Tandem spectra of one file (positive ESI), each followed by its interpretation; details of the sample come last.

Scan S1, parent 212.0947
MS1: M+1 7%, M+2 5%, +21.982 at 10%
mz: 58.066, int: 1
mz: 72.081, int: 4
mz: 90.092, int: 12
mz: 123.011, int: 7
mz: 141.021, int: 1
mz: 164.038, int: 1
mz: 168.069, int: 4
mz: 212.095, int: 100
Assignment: Fragments: 168.069 C5H14NO3S+, 123.011 C3H7O3S+, 90.092 C4H12NO+. The ion is C7H18NO4S+. (p = 1.00). Retention time: 27.6 min. Energy setting: 35.

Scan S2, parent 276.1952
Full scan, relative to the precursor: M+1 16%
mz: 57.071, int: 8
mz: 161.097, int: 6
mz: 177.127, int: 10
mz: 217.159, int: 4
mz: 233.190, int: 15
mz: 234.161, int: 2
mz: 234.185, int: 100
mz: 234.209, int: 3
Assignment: Peaks explained: 234.185 C15H24NO+, 233.190 C16H25O+, 177.127 C12H17O+, 161.097 C11H13O+, 57.071 C4H9+. The ion is C17H26NO2+. (p = 0.99). Retention time: 27.6 min. Energy setting: 35.

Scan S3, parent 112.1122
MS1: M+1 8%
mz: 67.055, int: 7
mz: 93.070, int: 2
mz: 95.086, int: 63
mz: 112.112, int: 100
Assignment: The ion is C7H14N+. (p = 1.00). Retention time: 27.7 min. Energy setting: 35.

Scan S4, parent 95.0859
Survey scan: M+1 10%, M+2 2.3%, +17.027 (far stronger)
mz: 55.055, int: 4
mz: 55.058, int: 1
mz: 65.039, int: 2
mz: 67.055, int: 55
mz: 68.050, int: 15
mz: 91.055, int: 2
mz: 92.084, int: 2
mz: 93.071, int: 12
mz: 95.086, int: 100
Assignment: Main product ions: 67.055 C5H7+, 55.055 C4H7+. The ion is C7H11+. (p = 0.99). Retention time: 27.8 min. Energy setting: 35.

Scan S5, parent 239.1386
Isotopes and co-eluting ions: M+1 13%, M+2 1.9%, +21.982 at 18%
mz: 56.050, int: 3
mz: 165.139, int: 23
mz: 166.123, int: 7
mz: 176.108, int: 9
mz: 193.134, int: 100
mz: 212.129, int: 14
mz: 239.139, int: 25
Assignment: The ion is C12H19N2O3+. Class: Carboxylic acids and derivatives. (p = 0.98). Retention time: 27.8 min. Energy setting: 35.
Candidates for C12H18N2O3 [M+H]+, with the chance of each: O=C(O)C1C2CNCC(C2)C2CCCC(=O)N21 4%; 2-amino-6-(2-formyl-5-methylpyrrol-1-yl)hexanoic acid, Cc1ccc(C=O)n1CCCCC(N)C(=O)O (in silico) 4%; O=C(O)C1CC2(CN1)CC1(CCCC1)NC2=O 3%; none of these 89%

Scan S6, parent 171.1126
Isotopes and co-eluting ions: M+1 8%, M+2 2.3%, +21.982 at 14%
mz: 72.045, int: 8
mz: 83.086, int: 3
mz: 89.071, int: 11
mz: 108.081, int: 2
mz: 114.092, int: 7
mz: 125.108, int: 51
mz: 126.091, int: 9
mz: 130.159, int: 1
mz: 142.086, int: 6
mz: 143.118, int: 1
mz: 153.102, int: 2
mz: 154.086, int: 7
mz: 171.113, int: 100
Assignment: Main product ions: 154.086 C8H12NO2+, 126.091 C7H12NO+, 125.108 C7H13N2+, 114.092 C6H12NO+, 89.071 C3H9N2O+, 72.045 C3H6NO+. The ion is C8H15N2O2+. (p = 0.99). Retention time: 27.9 min. Energy setting: 35.

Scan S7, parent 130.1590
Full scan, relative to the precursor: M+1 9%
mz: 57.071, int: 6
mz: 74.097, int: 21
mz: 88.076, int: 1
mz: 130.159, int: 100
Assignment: Peaks explained: 74.097 C4H12N+, 57.071 C4H9+. The ion is C8H20N+. (p = 1.00). Retention time: 27.9 min. Energy setting: 35.

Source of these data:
Organism: Mus musculus
Mass spectrometer: Thermo Q Exactive Orbitrap
Sample metadata: genotype: wild type; method: HILIC, polarity switching, 13C-glucose tracing; material: placenta; chromatography: HILIC; SeQuant ZIC-HILIC (150 x 2.1mm,5um)
Title: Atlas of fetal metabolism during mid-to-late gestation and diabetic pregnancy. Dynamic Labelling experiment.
